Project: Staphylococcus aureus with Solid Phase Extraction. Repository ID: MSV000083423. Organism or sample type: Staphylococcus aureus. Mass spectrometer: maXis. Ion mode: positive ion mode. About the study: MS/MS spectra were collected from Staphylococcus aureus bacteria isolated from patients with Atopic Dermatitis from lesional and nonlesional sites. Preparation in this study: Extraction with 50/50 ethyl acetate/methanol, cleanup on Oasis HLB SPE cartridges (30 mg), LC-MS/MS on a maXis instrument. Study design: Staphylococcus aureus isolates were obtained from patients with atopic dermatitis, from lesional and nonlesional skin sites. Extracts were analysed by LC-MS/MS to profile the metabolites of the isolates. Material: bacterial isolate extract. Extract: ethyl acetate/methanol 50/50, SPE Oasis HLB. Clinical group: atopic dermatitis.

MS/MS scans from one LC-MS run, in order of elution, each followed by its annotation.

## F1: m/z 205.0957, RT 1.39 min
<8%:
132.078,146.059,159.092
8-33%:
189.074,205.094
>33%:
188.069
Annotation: Best structure, with high confidence: Tryptophan, NC(Cc1c[nH]c2ccccc12)C(=O)O (C11H12N2O2, [M+H]+).
Assigned peaks: 146.059 C9H8NO+ (loss of C2H5NO) | 159.092 C10H11N2+ tryptophan immonium | 188.069 C11H10NO2+ (loss of NH3)
Structure candidates for C11H12N2O2 [M+H]+, most likely first: Tryptophan, NC(Cc1c[nH]c2ccccc12)C(=O)O (92%) | something else (8%)

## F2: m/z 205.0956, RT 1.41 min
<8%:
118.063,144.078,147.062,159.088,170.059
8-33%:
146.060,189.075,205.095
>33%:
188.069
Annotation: Level 2: Tryptophan | C11H12N2O2 | [M+H]+ | NC(Cc1c[nH]c2ccccc12)C(=O)O Ambiguous: O=C(O)CNCc1c[nH]c2ccccc12 fits too.
Assigned peaks: 118.063 C8H8N+ (loss of C3H5NO2) | 146.060 C9H8NO+ (loss of C2H5NO) | 170.059 C11H8NO+ (loss of H2O + NH3) | 188.069 C11H10NO2+ (loss of NH3) | 205.095 C11H13N2O2+ (precursor)

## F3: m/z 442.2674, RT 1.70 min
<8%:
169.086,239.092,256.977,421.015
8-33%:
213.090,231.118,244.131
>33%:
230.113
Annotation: Likely formula C20H35N5O6 ([M+H]+, ion C20H36N5O6+).
Assigned peaks: 169.086 C9H13O3+ | 213.090 C14H13O2+ | 230.113 C9H16N3O4+ | 244.131 C10H18N3O4+
Structure candidates for C20H35N5O6 [M+H]+, most likely first: CCC(C)C(N)C(=O)NC(C(=O)N1CCCC1C(=O)NC(CC(N)=O)C(=O)O)C(C)C (in silico) (8%) | CC(C)CC(N)C(=O)NC(C(=O)N1CCCC1C(=O)NC(CC(N)=O)C(=O)O)C(C)C (in silico) (4%) | something else (88%)

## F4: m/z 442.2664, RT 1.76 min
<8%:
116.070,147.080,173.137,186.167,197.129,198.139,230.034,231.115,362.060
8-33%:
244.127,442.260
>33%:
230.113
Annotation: Likely formula C20H35N5O6 ([M+H]+, ion C20H36N5O6+).
Assigned peaks: 116.070 C5H10NO2+ | 147.080 C10H11O+ | 197.129 C10H17N2O2+ | 230.113 C9H16N3O4+ | 442.260 C20H36N5O6+ (precursor)
Structure candidates for C20H35N5O6 [M+H]+, most likely first: CCC(C)C(N)C(=O)NC(C(=O)N1CCCC1C(=O)NC(CC(N)=O)C(=O)O)C(C)C (in silico) (8%) | CC(C)CC(N)C(=O)NC(C(=O)N1CCCC1C(=O)NC(CC(N)=O)C(=O)O)C(C)C (in silico) (4%) | something else (88%)

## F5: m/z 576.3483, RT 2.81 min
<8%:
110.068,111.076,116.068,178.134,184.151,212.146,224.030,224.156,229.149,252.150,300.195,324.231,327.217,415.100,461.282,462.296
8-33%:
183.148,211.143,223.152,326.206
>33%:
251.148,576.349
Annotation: Likely formula C28H45N7O6 ([M+H]+, ion C28H46N7O6+).
Assigned peaks: 178.134 C10H16N3+ | 183.148 C10H19N2O+ | 211.143 C11H19N2O2+ | 461.282 C23H37N6O4+ | 576.349 C28H46N7O6+ (precursor)
Structure candidates for C28H45N7O6 [M+H]+, most likely first: CC(C)CC(NC(=O)C1CCCN1C(=O)C(CC(C)C)NC(=O)C(N)Cc1cnc[nH]1)C(=O)N1CCCC1C(=O)O (13%) | CCC(C)C(NC(=O)C1CCCN1C(=O)C(NC(=O)C(N)Cc1cnc[nH]1)C(C)CC)C(=O)N1CCCC1C(=O)O (in silico) (4%) | CCC(C)C(NC(=O)C(N)Cc1cnc[nH]1)C(=O)N1CCCC1C(=O)NC(CC(C)C)C(=O)N1CCCC1C(=O)O (in silico) (3%) | something else (80%)

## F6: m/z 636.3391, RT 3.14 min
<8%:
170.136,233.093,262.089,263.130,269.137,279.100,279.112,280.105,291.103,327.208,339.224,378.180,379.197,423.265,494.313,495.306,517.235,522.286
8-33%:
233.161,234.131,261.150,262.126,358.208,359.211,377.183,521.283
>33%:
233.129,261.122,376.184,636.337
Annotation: Likely formula C34H45N5O7 ([M+H]+, ion C34H46N5O7+).
Assigned peaks: 233.129 C13H17N2O2+ | 233.161 C9H21N4O3+ | 261.122 C14H17N2O3+ | 261.150 C16H21O3+ | 279.100 C18H15O3+ | 279.112 C17H15N2O2+ | 359.211 C24H27N2O+ | 517.235 C30H33N2O6+ | 636.337 C34H46N5O7+ (precursor)
Structure candidates for C34H45N5O7 [M+H]+, most likely first: CCC(C)C(NC(=O)C(N)Cc1ccccc1)C(=O)N1CCCC1C(=O)NC(Cc1ccc(O)cc1)C(=O)N1CCCC1C(=O)O (in silico) (12%) | CC(C)CC(NC(=O)C(N)Cc1ccccc1)C(=O)N1CCCC1C(=O)NC(Cc1ccc(O)cc1)C(=O)N1CCCC1C(=O)O (in silico) (3%) | something else (85%)

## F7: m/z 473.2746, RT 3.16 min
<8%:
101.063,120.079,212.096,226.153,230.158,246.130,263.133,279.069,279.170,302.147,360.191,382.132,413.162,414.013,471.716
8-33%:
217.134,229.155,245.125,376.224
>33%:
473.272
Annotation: Likely formula C25H36N4O5 ([M+H]+, ion C25H37N4O5+). Likely class: Polypeptides.
Assigned peaks: 120.079 C8H10N+ | 217.134 C13H17N2O+ | 226.153 C11H20N3O2+ | 229.155 C11H21N2O3+ | 263.133 C9H19N4O5+ | 279.069 C11H11N4O5+ | 302.147 C16H20N3O3+ | 376.224 C20H30N3O4+ (loss of C5H7NO) | 473.272 C25H37N4O5+ (precursor)
Structure candidates for C25H36N4O5 [M+H]+, most likely first: CCC(C)C(NC(=O)C1CCCN1C(=O)C(Cc1ccccc1)NC(=O)C1CCCN1)C(=O)O (in silico) (19%) | CC(C)CC(NC(=O)C1CCCN1C(=O)C(Cc1ccccc1)NC(=O)C1CCCN1)C(=O)O (in silico) (3%) | something else (78%)

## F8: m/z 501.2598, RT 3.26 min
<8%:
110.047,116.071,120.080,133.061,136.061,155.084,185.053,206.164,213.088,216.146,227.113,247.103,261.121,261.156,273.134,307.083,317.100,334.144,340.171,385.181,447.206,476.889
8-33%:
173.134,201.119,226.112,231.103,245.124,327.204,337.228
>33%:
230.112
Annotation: Unknown.

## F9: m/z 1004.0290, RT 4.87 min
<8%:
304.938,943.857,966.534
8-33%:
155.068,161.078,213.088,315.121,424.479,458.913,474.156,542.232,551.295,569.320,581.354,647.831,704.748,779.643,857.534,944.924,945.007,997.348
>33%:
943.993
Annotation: Unknown.

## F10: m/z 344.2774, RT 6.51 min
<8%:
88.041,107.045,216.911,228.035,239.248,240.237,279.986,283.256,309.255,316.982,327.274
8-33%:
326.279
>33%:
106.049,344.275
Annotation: Ion formula C19H38NO4+; adduct and structure open.
Assigned peaks: 88.041 C3H6NO2+ | 106.049 C3H8NO3+ | 344.275 C19H38NO4+ (precursor)

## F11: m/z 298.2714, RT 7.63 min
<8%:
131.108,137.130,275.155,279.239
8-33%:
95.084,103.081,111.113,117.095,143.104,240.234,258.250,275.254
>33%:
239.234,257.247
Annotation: Ion formula C18H36NO2+; adduct and structure open.
Assigned peaks: 95.084 C7H11+ | 131.108 C7H15O2+ | 143.104 C8H15O2+ | 239.234 C16H31O+ (loss of C2H5NO) | 257.247 C16H33O2+ (loss of C2H3N)
